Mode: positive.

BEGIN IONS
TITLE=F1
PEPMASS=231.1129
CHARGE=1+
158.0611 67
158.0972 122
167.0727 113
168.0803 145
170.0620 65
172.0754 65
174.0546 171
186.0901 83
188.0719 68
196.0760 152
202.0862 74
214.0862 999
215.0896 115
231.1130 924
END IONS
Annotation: Ion C13H15N2O2+, likely [M+H]+ of C13H14N2O2; structure open. tR 128 s.
Fragment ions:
158.0972 = C11H12N+ loss of C2H3NO2
167.0727 = C12H9N+•
168.0803 = C12H10N+ loss of CH5NO2
172.0754 = C11H10NO+ loss of C2H5NO
174.0546 = C10H8NO2+ loss of C3H7N
196.0760 = C13H10NO+ loss of H2O + NH3
202.0862 = C12H12NO2+ loss of CH3N
214.0862 = C13H12NO2+ loss of NH3
231.1130 = precursor

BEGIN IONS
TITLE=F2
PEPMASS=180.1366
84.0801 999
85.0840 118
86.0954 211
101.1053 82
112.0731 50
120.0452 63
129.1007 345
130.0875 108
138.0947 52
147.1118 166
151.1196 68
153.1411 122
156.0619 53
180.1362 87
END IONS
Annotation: No confident match or formula. tR 67 s.

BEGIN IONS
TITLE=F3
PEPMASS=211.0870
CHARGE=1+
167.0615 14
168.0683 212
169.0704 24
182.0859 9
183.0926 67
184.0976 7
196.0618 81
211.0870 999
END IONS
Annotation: Best ion formula, uncertain: C13H11N2O+. Another ion of the same compound would help confirm this. tR 51 s.
Fragment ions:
168.0683 = C11H8N2+•
211.0870 = precursor

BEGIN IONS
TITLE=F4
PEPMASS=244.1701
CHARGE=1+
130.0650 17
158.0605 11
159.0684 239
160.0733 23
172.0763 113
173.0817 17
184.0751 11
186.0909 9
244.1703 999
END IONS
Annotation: Best structure, with high confidence: HHQ, CCCCCCCc1cc(=O)c2ccccc2[nH]1 (C16H21NO, [M+H]+). Likely class: Quinolines and derivatives. tR 211 s.
Fragment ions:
130.0650 = C9H8N+ loss of C7H14O
158.0605 = C10H8NO+ loss of C6H14
159.0684 = C10H9NO+•
172.0763 = C11H10NO+ loss of C5H12
244.1703 = precursor
Candidates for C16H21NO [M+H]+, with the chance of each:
HHQ, CCCCCCCc1cc(=O)c2ccccc2[nH]1 (1.00)
not listed (0.00)

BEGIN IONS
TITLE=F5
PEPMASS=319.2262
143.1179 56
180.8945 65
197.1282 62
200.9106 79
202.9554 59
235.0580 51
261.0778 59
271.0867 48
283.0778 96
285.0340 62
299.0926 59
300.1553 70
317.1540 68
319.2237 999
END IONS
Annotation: No confident match or formula. tR 282 s.

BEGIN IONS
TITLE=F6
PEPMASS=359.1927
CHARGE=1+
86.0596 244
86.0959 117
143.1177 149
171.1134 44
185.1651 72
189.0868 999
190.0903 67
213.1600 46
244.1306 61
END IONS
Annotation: Ion C15H27N4O6+, likely [M+H]+ of C15H26N4O6; structure open. Likely class: Carboxylic acids and derivatives. tR 34 s.
Fragment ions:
86.0596 = C4H8NO+
86.0959 = C5H12N+
143.1177 = C7H15N2O+
171.1134 = C8H15N2O2+ loss of C7H12N2O4
185.1651 = C10H21N2O+ loss of C5H6N2O5
189.0868 = C7H13N2O4+ loss of C8H14N2O2
213.1600 = C11H21N2O2+ loss of C4H6N2O4
Candidates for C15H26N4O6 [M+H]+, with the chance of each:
CC(C)CC(NC(=O)CN)C(=O)N1CC(O)CC1C(=O)NCC(=O)O (in silico) (0.10)
CCC(C)C(NC(=O)CN)C(=O)N1CC(O)CC1C(=O)NCC(=O)O (in silico) (0.04)
not listed (0.86)

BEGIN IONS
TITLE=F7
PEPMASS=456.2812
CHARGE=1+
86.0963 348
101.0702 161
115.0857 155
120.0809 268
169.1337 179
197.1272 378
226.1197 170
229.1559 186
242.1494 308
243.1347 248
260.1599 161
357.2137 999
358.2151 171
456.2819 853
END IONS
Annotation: Ion C21H38N5O6+, likely [M+H]+ of C21H37N5O6; structure open. tR 146 s.
Fragment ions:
86.0963 = C5H12N+
101.0702 = C4H9N2O+
115.0857 = C5H11N2O+
169.1337 = C9H17N2O+
197.1272 = C8H15N5O+•
226.1197 = C12H18O4+•
242.1494 = C11H20N3O3+
243.1347 = C11H19N2O4+
260.1599 = C11H22N3O4+ loss of C10H16N2O2
357.2137 = C16H29N4O5+ loss of C5H9NO
456.2819 = precursor
Candidates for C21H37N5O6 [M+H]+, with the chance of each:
CC(C)CC(NC(=O)C(CCC(N)=O)NC(=O)C1CCCN1C(=O)C(N)C(C)C)C(=O)O (in silico) (0.15)
CCC(C)C(NC(=O)C(CCC(N)=O)NC(=O)C1CCCN1C(=O)C(N)C(C)C)C(=O)O (in silico) (0.05)
not listed (0.80)

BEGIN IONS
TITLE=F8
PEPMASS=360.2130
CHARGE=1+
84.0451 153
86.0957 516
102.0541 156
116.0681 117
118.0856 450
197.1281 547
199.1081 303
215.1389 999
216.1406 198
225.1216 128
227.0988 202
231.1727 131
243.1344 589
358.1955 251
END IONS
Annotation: Ion C16H30N3O6+, likely [M+H]+ of C16H29N3O6; structure open. tR 103 s.
Fragment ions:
84.0451 = C4H6NO+
86.0957 = C5H12N+
102.0541 = C4H8NO2+
118.0856 = C5H12NO2+
197.1281 = C10H17N2O2+ loss of C6H13NO4
199.1081 = C9H15N2O3+ loss of C7H15NO3
215.1389 = C10H19N2O3+ loss of C6H11NO3
231.1727 = C14H21N3+•
243.1344 = C11H19N2O4+ loss of C5H11NO2
Candidates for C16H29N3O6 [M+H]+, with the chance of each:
Glu-Ile-Val, CCC(C)C(NC(=O)C(N)CCC(=O)O)C(=O)NC(C(=O)O)C(C)C (0.08)
Glu-Leu-Val, CC(C)CC(NC(=O)C(N)CCC(=O)O)C(=O)NC(C(=O)O)C(C)C (0.07)
not listed (0.85)

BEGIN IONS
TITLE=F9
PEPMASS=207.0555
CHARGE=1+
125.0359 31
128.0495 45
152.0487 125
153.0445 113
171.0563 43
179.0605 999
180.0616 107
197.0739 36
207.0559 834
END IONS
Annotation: The ion is C13H7N2O+. tR 187 s.
Fragment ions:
152.0487 = C11H6N+ loss of C2HNO
179.0605 = C12H7N2+ loss of CO
207.0559 = precursor

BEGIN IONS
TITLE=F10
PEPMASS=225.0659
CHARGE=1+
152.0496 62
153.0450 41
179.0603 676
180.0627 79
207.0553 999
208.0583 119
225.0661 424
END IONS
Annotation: Putatively phenazine-1-carboxylic acid (C13H8N2O2, [M+H]+): O=C(O)c1cccc2nc3ccccc3nc12. Belongs to Organoheterocyclic compounds > Diazanaphthalenes. tR 186 s.
Fragment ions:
152.0496 = C11H6N+ loss of C2H3NO2
179.0603 = C12H7N2+ loss of CH2O2
207.0553 = C13H7N2O+ loss of H2O
225.0661 = precursor

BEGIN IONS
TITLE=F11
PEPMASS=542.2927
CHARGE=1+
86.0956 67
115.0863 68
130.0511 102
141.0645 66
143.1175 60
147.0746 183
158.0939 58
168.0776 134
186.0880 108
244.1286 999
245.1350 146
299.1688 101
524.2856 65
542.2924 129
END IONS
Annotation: Ion C23H40N7O8+, likely [M+H]+ of C23H39N7O8; structure open. Likely class: Polypeptides. tR 95 s.
Fragment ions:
86.0956 = C5H12N+
115.0863 = C5H11N2O+
143.1175 = C7H15N2O+
186.0880 = C7H12N3O3+
244.1286 = C10H18N3O4+
542.2924 = precursor
Candidates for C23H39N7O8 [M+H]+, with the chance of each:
CC(C)CC(NC(=O)CNC(=O)C(N)CCC(N)=O)C(=O)N1CCCC1C(=O)NC(CCC(N)=O)C(=O)O (in silico) (0.10)
CCC(C)C(NC(=O)CNC(=O)C(N)CCC(N)=O)C(=O)N1CCCC1C(=O)NC(CCC(N)=O)C(=O)O (in silico) (0.03)
not listed (0.87)

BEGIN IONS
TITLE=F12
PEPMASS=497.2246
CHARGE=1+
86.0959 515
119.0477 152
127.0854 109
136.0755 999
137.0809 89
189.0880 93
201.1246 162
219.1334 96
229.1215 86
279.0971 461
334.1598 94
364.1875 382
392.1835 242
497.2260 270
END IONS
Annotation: Ion C22H33N4O9+, likely [M+H]+ of C22H32N4O9; structure open. tR 95 s.
Fragment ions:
86.0959 = C5H12N+
119.0477 = C6H5N3+•
136.0755 = C8H10NO+
219.1334 = C9H19N2O4+
229.1215 = C15H17O2+
279.0971 = C13H15N2O5+
334.1598 = C13H24N3O7+ loss of C9H9NO2
497.2260 = precursor
Candidates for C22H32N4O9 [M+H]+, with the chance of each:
CCC(C)C(NC(=O)C(CC(=O)O)NC(=O)C(N)Cc1ccc(O)cc1)C(=O)NC(CO)C(=O)O (in silico) (0.09)
CC(C)CC(NC(=O)C(CC(=O)O)NC(=O)C(N)Cc1ccc(O)cc1)C(=O)NC(CO)C(=O)O (in silico) (0.04)
not listed (0.87)

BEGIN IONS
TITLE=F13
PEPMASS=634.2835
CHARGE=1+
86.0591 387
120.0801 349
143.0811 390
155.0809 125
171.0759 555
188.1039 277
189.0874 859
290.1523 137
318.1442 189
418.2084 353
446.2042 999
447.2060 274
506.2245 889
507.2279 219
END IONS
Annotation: Ion C28H40N7O10+, likely [M+H]+ of C28H39N7O10; structure open. tR 130 s.
Fragment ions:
143.0811 = C6H11N2O2+
155.0809 = C7H11N2O2+
171.0759 = C7H11N2O3+
290.1523 = C18H18N4+•
318.1442 = C16H20N3O4+
418.2084 = C20H28N5O5+
506.2245 = C23H32N5O8+ loss of C5H8N2O2

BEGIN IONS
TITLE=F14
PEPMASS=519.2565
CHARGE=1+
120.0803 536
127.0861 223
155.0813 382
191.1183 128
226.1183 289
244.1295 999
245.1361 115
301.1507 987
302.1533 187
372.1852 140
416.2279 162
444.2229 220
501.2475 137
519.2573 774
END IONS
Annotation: Ion C24H35N6O7+, likely [M+H]+ of C24H34N6O7; structure open. tR 124 s.
Fragment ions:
127.0861 = C6H11N2O+
155.0813 = C7H11N2O2+
191.1183 = C11H15N2O+
226.1183 = C10H16N3O3+
244.1295 = C10H18N3O4+
245.1361 = C8H17N6O3+
301.1507 = C12H21N4O5+
416.2279 = C21H30N5O4+ loss of C3H5NO3
444.2229 = C22H30N5O5+ loss of C2H5NO2
519.2573 = precursor
Candidates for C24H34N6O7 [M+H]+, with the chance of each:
CC(NC(=O)C(N)Cc1ccccc1)C(=O)NCC(=O)N1CCCC1C(=O)NC(C)C(=O)NCC(=O)O (in silico) (0.22)
not listed (0.78)

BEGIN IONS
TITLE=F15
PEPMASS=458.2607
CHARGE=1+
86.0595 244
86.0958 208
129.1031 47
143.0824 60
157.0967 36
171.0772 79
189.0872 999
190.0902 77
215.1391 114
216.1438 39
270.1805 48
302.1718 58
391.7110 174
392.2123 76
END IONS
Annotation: Ion C20H36N5O7+, likely [M+H]+ of C20H35N5O7; structure open. Likely class: Carboxylic acids and derivatives. tR 127 s.
Fragment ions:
86.0595 = C4H8NO+
86.0958 = C5H12N+
129.1031 = C6H13N2O+
143.0824 = C6H11N2O2+
171.0772 = C7H11N2O3+
189.0872 = C7H13N2O4+
215.1391 = C10H19N2O3+
270.1805 = C13H24N3O3+ loss of C7H12N2O4

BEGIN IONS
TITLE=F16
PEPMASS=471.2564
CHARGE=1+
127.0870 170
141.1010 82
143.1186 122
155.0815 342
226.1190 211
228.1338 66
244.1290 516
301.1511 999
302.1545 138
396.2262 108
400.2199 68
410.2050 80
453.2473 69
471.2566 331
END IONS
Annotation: Ion C20H35N6O7+, likely [M+H]+ of C20H34N6O7; structure open. tR 40 s.
Fragment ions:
127.0870 = C6H11N2O+
143.1186 = C7H15N2O+
155.0815 = C7H11N2O2+
226.1190 = C10H16N3O3+
228.1338 = C10H18N3O3+
244.1290 = C10H18N3O4+
301.1511 = C12H21N4O5+ loss of C8H14N2O2
471.2566 = precursor
Candidates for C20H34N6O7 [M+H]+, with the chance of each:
CC(N)C(=O)NC(C(=O)NCC(=O)N1CCCC1C(=O)NC(C)C(=O)NCC(=O)O)C(C)C (in silico) (0.11)
not listed (0.89)

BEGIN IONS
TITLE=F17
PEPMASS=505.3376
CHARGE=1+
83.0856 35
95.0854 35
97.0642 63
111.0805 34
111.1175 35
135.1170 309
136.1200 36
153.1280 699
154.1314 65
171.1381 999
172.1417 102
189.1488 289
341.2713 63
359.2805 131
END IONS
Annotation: Putatively Rha-C10-C10 (C26H48O9, [M+H]+): CCCCCCCC(CC(=O)O)OC(=O)CC(CCCCCCC)OC1OC(C)C(O)C(O)C1O Stereochemistry is not determined. tR 312 s.
Fragment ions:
83.0856 = C6H11+
95.0854 = C7H11+
97.0642 = C6H9O+
111.0805 = C7H11O+
111.1175 = C8H15+
135.1170 = C10H15+
153.1280 = C10H17O+
171.1381 = C10H19O2+
189.1488 = C10H21O3+

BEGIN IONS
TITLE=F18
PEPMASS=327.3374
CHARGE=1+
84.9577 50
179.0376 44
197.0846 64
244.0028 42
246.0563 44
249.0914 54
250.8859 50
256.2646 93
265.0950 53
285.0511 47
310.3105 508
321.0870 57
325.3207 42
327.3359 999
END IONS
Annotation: The ion is C20H43N2O+. tR 262 s.
Fragment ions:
310.3105 = C20H40NO+ loss of NH3
327.3359 = precursor
Candidates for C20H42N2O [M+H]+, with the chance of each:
N-(2-aminoethyl)octadecanamide, CCCCCCCCCCCCCCCCCC(=O)NCCN (0.15)
not listed (0.85)

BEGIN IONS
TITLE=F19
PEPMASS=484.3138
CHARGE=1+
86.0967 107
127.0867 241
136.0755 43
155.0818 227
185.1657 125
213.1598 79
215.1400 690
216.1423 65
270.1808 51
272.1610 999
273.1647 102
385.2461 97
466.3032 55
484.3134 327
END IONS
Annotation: Ion C23H42N5O6+, likely [M+H]+ of C23H41N5O6; structure open. Likely class: Polypeptides. tR 148 s.
Fragment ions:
86.0967 = C5H12N+
127.0867 = C6H11N2O+
136.0755 = C8H10NO+
155.0818 = C7H11N2O2+
213.1598 = C11H21N2O2+
270.1808 = C13H24N3O3+
272.1610 = C12H22N3O4+
466.3032 = C23H40N5O5+ loss of H2O
484.3134 = precursor
Candidates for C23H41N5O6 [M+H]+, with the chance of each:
CC(C)CC(NC(=O)C(N)C(C)C)C(=O)NCC(=O)N1CCCC1C(=O)NC(C(=O)O)C(C)C (0.47)
CCC(C)C(NC(=O)C(N)C(C)C)C(=O)NCC(=O)N1CCCC1C(=O)NC(C(=O)O)C(C)C (in silico) (0.04)
CCC(C)C(N)C(=O)NC(C(=O)NCC(=O)N1CCCC1C(=O)NC(C(=O)O)C(C)C)C(C)C (in silico) (0.04)
not listed (0.45)

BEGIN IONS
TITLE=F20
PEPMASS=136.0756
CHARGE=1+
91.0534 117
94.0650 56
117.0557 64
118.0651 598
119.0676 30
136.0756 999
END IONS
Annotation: The ion is C8H10NO+. Likely class: Organooxygen compounds. tR 162 s.
Fragment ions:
91.0534 = C7H7+ loss of CH3NO
94.0650 = C6H8N+ loss of C2H2O
118.0651 = C8H8N+ loss of H2O
136.0756 = precursor

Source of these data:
Species named by the depositors: Homo sapiens
MS platform: maXis
Method: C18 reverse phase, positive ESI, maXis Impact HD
Medium: reinforced clostridial medium
Strain: Pseudomonas sp. 2 1 26
Extract: SPE, 100% methanol elution
Setting: aerobic
Material: culture supernatant
Title: HMP cultures full set
Repository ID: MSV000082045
